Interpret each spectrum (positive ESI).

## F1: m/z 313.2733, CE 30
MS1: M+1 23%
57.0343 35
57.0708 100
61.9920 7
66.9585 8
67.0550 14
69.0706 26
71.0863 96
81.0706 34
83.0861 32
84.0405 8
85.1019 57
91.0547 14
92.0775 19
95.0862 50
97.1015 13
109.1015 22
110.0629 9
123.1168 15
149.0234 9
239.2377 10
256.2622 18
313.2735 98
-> Composition C19H37O3+; not identified further. Retention 10.6 min.
Annotated peaks: 313.2735 precursor | 239.2377 C16H31O+ | 123.1168 C9H15+ | 109.1015 C8H13+ | 97.1015 C7H13+ | 95.0862 C7H11+ | 91.0547 C7H7+ | 85.1019 C6H13+ | 83.0861 C6H11+ | 81.0706 C6H9+ | 71.0863 C5H11+ | 69.0706 C5H9+ | 67.0550 C5H7+ | 57.0708 C4H9+ | 57.0343 C3H5O+

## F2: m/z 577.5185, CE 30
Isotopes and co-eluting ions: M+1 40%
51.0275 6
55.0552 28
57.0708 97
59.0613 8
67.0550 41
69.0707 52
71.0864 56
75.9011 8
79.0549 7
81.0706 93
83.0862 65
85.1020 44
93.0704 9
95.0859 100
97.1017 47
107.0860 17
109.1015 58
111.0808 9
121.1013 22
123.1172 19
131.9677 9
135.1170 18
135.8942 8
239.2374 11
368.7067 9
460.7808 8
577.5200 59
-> Composition C37H69O4+; not identified further. Retention 10.6 min.
Annotated peaks: 577.5200 precursor | 239.2374 C16H31O+ | 135.1170 C10H15+ | 123.1172 C9H15+ | 121.1013 C9H13+ | 111.0808 C7H11O+ | 109.1015 C8H13+ | 107.0860 C8H11+ | 97.1017 C7H13+ | 95.0859 C7H11+ | 93.0704 C7H9+ | 85.1020 C6H13+ | 83.0862 C6H11+ | 81.0706 C6H9+ | 79.0549 C6H7+ | 71.0864 C5H11+ | 69.0707 C5H9+ | 67.0550 C5H7+ | 57.0708 C4H9+ | 55.0552 C4H7+

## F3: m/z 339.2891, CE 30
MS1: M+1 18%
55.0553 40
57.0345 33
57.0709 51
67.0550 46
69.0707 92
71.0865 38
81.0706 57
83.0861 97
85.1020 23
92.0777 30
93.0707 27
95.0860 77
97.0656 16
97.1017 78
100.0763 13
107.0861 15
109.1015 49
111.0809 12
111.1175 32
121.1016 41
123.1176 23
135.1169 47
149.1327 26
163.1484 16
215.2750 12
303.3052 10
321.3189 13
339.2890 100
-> Composition C21H39O3+; not identified further. Class: Glycerolipids. Possibly formed in the source. Retention 10.6 min.
Annotated peaks: 339.2890 precursor | 163.1484 C12H19+ | 149.1327 C11H17+ | 135.1169 C10H15+ | 123.1176 C9H15+ | 121.1016 C9H13+ | 111.1175 C8H15+ | 111.0809 C7H11O+ | 109.1015 C8H13+ | 107.0861 C8H11+ | 97.1017 C7H13+ | 97.0656 C6H9O+ | 95.0860 C7H11+ | 93.0707 C7H9+ | 85.1020 C6H13+ | 83.0861 C6H11+ | 81.0706 C6H9+ | 71.0865 C5H11+ | 69.0707 C5H9+ | 67.0550 C5H7+ | 57.0709 C4H9+ | 57.0345 C3H5O+ | 55.0553 C4H7+

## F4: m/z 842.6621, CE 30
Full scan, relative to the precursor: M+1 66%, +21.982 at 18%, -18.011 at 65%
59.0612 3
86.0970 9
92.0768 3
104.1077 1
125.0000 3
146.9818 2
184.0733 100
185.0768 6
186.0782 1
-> phosphatidylcholine; PC 40:2; C48H92NO8P; [M+H]+. Retention 10.6 min.
Annotated peaks: 184.0733 C5H15NO4P+ | 86.0970 C5H12N+

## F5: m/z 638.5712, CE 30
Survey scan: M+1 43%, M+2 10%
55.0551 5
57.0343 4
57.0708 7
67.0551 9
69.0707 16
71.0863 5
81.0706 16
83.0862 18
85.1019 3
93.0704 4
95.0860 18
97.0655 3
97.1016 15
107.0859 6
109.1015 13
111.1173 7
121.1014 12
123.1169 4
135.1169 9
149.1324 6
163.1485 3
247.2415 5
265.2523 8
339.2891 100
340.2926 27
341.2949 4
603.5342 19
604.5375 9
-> [M+NH4]+ of DG 18:1_18:1, C39H72O5 (rule-based lipid annotation). Retention 10.6 min.
Annotated peaks: 149.1324 C11H17+ | 135.1169 C10H15+ | 121.1014 C9H13+ | 111.1173 C8H15+ | 109.1015 C8H13+ | 107.0859 C8H11+ | 97.1016 C7H13+ | 95.0860 C7H11+ | 93.0704 C7H9+ | 83.0862 C6H11+ | 81.0706 C6H9+ | 71.0863 C5H11+ | 69.0707 C5H9+ | 67.0551 C5H7+ | 57.0708 C4H9+ | 57.0343 C3H5O+ | 55.0551 C4H7+

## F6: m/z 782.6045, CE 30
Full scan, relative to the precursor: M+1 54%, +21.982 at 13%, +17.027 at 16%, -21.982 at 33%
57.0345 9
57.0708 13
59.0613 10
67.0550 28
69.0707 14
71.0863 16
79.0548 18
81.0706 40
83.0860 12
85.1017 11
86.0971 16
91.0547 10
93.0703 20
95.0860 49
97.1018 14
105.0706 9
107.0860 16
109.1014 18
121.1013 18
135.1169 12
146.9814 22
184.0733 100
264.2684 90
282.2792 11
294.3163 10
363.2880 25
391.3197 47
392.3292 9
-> Composition C45H85NO7P+; not identified further. Retention 10.6 min.
Annotated peaks: 392.3292 C21H47NO3P+ | 294.3163 C20H40N+ | 282.2792 C18H36NO+ | 184.0733 C5H15NO4P+ | 135.1169 C10H15+ | 121.1013 C9H13+ | 109.1014 C8H13+ | 107.0860 C8H11+ | 105.0706 C8H9+ | 97.1018 C7H13+ | 95.0860 C7H11+ | 93.0703 C7H9+ | 91.0547 C7H7+ | 86.0971 C5H12N+ | 85.1017 C6H13+ | 83.0860 C6H11+ | 81.0706 C6H9+ | 79.0548 C6H7+ | 71.0863 C5H11+ | 69.0707 C5H9+ | 67.0550 C5H7+ | 57.0708 C4H9+ | 57.0345 C3H5O+

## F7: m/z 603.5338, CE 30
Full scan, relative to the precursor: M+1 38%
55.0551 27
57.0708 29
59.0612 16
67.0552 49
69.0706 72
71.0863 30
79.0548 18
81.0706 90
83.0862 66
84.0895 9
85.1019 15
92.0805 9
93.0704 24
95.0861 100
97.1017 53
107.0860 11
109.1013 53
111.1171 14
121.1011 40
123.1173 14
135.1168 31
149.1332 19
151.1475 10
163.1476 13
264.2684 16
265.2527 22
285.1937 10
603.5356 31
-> Ion C39H71O4+, likely [M+H-H2O]+ of C39H72O5; structure open. Retention 10.6 min.
Annotated peaks: 603.5356 precursor | 265.2527 C18H33O+ | 149.1332 C11H17+ | 135.1168 C10H15+ | 123.1173 C9H15+ | 121.1011 C9H13+ | 111.1171 C8H15+ | 109.1013 C8H13+ | 107.0860 C8H11+ | 97.1017 C7H13+ | 95.0861 C7H11+ | 93.0704 C7H9+ | 85.1019 C6H13+ | 83.0862 C6H11+ | 81.0706 C6H9+ | 79.0548 C6H7+ | 71.0863 C5H11+ | 69.0706 C5H9+ | 67.0552 C5H7+ | 57.0708 C4H9+ | 55.0551 C4H7+

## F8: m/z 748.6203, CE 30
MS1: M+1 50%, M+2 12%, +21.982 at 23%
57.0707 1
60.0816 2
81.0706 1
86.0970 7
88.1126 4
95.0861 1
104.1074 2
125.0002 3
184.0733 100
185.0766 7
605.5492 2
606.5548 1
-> Lipid: PC O-34:0 (C42H86NO7P, [M+H]+). Only the total of carbons and double bonds is known. Retention 10.7 min.
Annotated peaks: 184.0733 C5H15NO4P+ | 86.0970 C5H12N+

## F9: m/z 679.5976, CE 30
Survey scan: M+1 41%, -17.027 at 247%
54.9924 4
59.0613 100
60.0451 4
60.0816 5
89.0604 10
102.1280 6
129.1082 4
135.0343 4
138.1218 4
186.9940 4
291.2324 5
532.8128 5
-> Composition C41H79N2O5+; not identified further. Another ion of the same compound would help confirm this. Retention 10.7 min.
Annotated peaks: 291.2324 C19H31O2+ | 102.1280 C6H16N+ | 60.0816 C3H10N+ | 59.0613 C2H7N2+

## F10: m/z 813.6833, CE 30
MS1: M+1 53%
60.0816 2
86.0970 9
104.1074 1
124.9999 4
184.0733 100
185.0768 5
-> Fragments are those of a sphingomyelin. Mass fits SM 42:2;O2, C47H93N2O6P, as [M+H]+. Only the total of carbons and double bonds is known. Retention 10.7 min.
Annotated peaks: 184.0733 C5H15NO4P+ | 124.9999 C2H6O4P+ | 86.0970 C5H12N+

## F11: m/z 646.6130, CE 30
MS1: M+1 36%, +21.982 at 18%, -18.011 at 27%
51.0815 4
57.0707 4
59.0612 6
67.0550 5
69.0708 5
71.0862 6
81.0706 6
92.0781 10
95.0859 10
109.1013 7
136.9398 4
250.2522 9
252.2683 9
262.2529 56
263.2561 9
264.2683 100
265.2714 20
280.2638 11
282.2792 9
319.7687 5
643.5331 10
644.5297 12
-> ceramide; Cer 42:3;O2; C42H79NO3; [M+H]+. Retention 10.7 min.
Annotated peaks: 282.2792 C18H36NO+ | 280.2638 C18H34NO+ | 109.1013 C8H13+ | 95.0859 C7H11+ | 81.0706 C6H9+ | 71.0862 C5H11+ | 69.0708 C5H9+ | 67.0550 C5H7+ | 57.0707 C4H9+

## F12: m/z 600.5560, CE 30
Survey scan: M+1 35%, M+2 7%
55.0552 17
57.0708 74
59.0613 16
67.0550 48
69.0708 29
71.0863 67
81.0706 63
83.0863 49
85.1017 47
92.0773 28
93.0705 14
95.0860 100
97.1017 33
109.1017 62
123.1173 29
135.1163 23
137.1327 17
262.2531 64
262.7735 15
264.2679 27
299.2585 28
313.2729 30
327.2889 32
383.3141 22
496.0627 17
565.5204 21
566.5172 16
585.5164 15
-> Composition C36H74NO5+; not identified further. Retention 10.7 min.
Annotated peaks: 566.5172 C35H68NO4+ | 565.5204 C36H69O4+ | 299.2585 C18H35O3+ | 262.2531 C18H32N+ | 137.1327 C10H17+ | 123.1173 C9H15+ | 109.1017 C8H13+ | 97.1017 C7H13+ | 95.0860 C7H11+ | 93.0705 C7H9+ | 85.1017 C6H13+ | 83.0863 C6H11+ | 81.0706 C6H9+ | 71.0863 C5H11+ | 69.0708 C5H9+ | 67.0550 C5H7+ | 57.0708 C4H9+ | 55.0552 C4H7+

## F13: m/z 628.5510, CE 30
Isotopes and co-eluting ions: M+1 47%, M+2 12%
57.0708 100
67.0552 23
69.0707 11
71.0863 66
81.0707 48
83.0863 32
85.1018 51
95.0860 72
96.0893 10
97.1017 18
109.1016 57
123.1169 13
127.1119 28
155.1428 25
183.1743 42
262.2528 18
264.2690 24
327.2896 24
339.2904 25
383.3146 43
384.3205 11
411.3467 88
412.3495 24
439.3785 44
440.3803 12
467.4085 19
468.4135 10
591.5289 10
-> Composition C37H74NO6+; not identified further. Class: Glycerolipids. Retention 10.7 min.
Annotated peaks: 439.3785 C27H51O4+ | 339.2904 C21H39O3+ | 327.2896 C20H39O3+ | 264.2690 C18H34N+ | 183.1743 C12H23O+ | 155.1428 C10H19O+ | 127.1119 C8H15O+ | 123.1169 C9H15+ | 109.1016 C8H13+ | 97.1017 C7H13+ | 95.0860 C7H11+ | 85.1018 C6H13+ | 83.0863 C6H11+ | 81.0707 C6H9+ | 71.0863 C5H11+ | 69.0707 C5H9+ | 67.0552 C5H7+ | 57.0708 C4H9+

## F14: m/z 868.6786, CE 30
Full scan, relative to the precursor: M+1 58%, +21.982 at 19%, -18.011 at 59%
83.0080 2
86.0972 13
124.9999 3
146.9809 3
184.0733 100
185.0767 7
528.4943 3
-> Lipid PC 42:3 (C50H94NO8P, [M+H]+); chains and positions are not fixed. Retention 10.7 min.
Annotated peaks: 184.0733 C5H15NO4P+ | 86.0972 C5H12N+

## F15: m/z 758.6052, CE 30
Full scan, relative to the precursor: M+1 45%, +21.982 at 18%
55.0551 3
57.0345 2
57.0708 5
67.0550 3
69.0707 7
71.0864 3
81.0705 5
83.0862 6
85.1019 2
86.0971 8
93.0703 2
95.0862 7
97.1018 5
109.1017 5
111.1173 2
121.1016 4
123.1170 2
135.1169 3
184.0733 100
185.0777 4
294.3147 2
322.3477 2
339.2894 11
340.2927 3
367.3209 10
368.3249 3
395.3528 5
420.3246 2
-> Composition C43H85NO7P+; not identified further. Retention 10.8 min.
Annotated peaks: 395.3528 C25H47O3+ | 367.3209 C23H43O3+ | 184.0733 C5H15NO4P+ | 121.1016 C9H13+ | 109.1017 C8H13+ | 97.1018 C7H13+ | 95.0862 C7H11+ | 86.0971 C5H12N+ | 83.0862 C6H11+ | 81.0705 C6H9+ | 69.0707 C5H9+ | 57.0708 C4H9+

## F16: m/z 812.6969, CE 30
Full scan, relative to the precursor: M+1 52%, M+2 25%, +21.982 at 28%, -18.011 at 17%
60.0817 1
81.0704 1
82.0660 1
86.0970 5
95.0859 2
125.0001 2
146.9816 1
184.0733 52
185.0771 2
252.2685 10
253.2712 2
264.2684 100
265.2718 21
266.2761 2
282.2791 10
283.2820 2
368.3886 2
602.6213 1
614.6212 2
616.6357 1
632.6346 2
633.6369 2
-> Level 3: HexCer 18:1;O2/24:0 | C48H93NO8 | [M+H]+. Double-bond positions are not determined. Retention 10.8 min.
Annotated peaks: 252.2685 C17H34N+

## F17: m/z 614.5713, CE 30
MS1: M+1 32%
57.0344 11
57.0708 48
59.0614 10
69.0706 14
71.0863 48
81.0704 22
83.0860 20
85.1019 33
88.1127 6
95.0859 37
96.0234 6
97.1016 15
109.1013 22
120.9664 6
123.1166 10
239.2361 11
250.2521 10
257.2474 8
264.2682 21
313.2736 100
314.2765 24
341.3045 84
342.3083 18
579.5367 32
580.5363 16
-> DG 16:0_18:0, C37H72O5, [M+NH4]+; diacylglycerol by its class-specific fragments. Retention 10.8 min.
Annotated peaks: 579.5367 C37H71O4+ | 123.1166 C9H15+ | 109.1013 C8H13+ | 97.1016 C7H13+ | 95.0859 C7H11+ | 88.1127 C5H14N+ | 85.1019 C6H13+ | 83.0860 C6H11+ | 81.0704 C6H9+ | 71.0863 C5H11+ | 69.0706 C5H9+ | 57.0708 C4H9+ | 57.0344 C3H5O+

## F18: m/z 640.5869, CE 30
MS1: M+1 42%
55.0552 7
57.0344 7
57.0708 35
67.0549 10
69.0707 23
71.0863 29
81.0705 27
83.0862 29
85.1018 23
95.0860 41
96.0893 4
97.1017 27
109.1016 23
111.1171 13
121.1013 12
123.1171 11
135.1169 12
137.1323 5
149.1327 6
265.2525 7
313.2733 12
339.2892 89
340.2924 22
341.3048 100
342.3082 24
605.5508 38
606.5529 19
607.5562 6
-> Fragments are those of a diacylglycerol. Mass fits DG 18:0_18:1, C39H74O5, as [M+NH4]+. Retention 10.8 min.
Annotated peaks: 605.5508 C39H73O4+ | 149.1327 C11H17+ | 137.1323 C10H17+ | 135.1169 C10H15+ | 123.1171 C9H15+ | 121.1013 C9H13+ | 111.1171 C8H15+ | 109.1016 C8H13+ | 97.1017 C7H13+ | 95.0860 C7H11+ | 85.1018 C6H13+ | 83.0862 C6H11+ | 81.0705 C6H9+ | 71.0863 C5H11+ | 69.0707 C5H9+ | 67.0549 C5H7+ | 57.0708 C4H9+ | 57.0344 C3H5O+ | 55.0552 C4H7+

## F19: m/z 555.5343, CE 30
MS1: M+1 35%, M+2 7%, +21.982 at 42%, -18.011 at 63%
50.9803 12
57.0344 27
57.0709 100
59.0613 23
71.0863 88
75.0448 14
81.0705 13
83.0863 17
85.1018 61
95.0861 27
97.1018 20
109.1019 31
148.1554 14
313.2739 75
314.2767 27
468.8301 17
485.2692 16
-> Composition C35H71O4+; not identified further. Retention 10.9 min.
Annotated peaks: 313.2739 C19H37O3+ | 109.1019 C8H13+ | 97.1018 C7H13+ | 95.0861 C7H11+ | 85.1018 C6H13+ | 83.0863 C6H11+ | 81.0705 C6H9+ | 75.0448 C3H7O2+ | 71.0863 C5H11+ | 57.0709 C4H9+ | 57.0344 C3H5O+

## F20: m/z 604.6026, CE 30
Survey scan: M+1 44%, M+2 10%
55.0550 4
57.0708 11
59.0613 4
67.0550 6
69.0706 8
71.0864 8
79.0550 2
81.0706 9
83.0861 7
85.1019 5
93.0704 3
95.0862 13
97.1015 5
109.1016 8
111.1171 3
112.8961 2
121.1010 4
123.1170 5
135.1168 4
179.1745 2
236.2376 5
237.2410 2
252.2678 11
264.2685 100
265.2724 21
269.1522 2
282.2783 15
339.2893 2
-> Fragments are those of a ceramide. Mass fits Cer 18:1;O2/22:0, C40H79NO3, as [M+H-H2O]+. Double-bond positions are not determined. Retention 10.9 min.
Annotated peaks: 236.2376 C16H30N+ | 123.1170 C9H15+ | 121.1010 C9H13+ | 109.1016 C8H13+ | 97.1015 C7H13+ | 95.0862 C7H11+ | 85.1019 C6H13+ | 83.0861 C6H11+ | 81.0706 C6H9+ | 71.0864 C5H11+ | 69.0706 C5H9+ | 67.0550 C5H7+ | 57.0708 C4H9+ | 55.0550 C4H7+

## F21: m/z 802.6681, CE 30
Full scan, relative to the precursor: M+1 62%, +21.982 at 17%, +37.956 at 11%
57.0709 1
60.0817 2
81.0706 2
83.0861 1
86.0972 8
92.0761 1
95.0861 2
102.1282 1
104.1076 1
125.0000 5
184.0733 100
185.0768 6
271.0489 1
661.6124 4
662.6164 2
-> Level 3: PC O-38:1 | C46H92NO7P | [M+H]+. Retention 10.9 min.
Annotated peaks: 184.0733 C5H15NO4P+ | 125.0000 C2H6O4P+ | 86.0972 C5H12N+

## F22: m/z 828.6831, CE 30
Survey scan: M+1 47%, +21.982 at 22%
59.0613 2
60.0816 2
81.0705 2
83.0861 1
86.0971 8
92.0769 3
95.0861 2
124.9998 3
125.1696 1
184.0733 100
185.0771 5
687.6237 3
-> [M+H]+ of PC O-40:2, C48H94NO7P (rule-based lipid annotation). Retention 11.0 min.
Annotated peaks: 184.0733 C5H15NO4P+ | 86.0971 C5H12N+

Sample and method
Sample origin: Homo sapiens
Mass spectrometer: Thermo Q Exactive Orbitrap
Sample: material: cultured cells; genotype: IFITM3 overexpression; strain: THP1; chromatography: Reversed phase; ACQUITY UPLC HSS T3 (150 x 2.1mm,1.8um); group: THP1 Oe-IFITM3
Study: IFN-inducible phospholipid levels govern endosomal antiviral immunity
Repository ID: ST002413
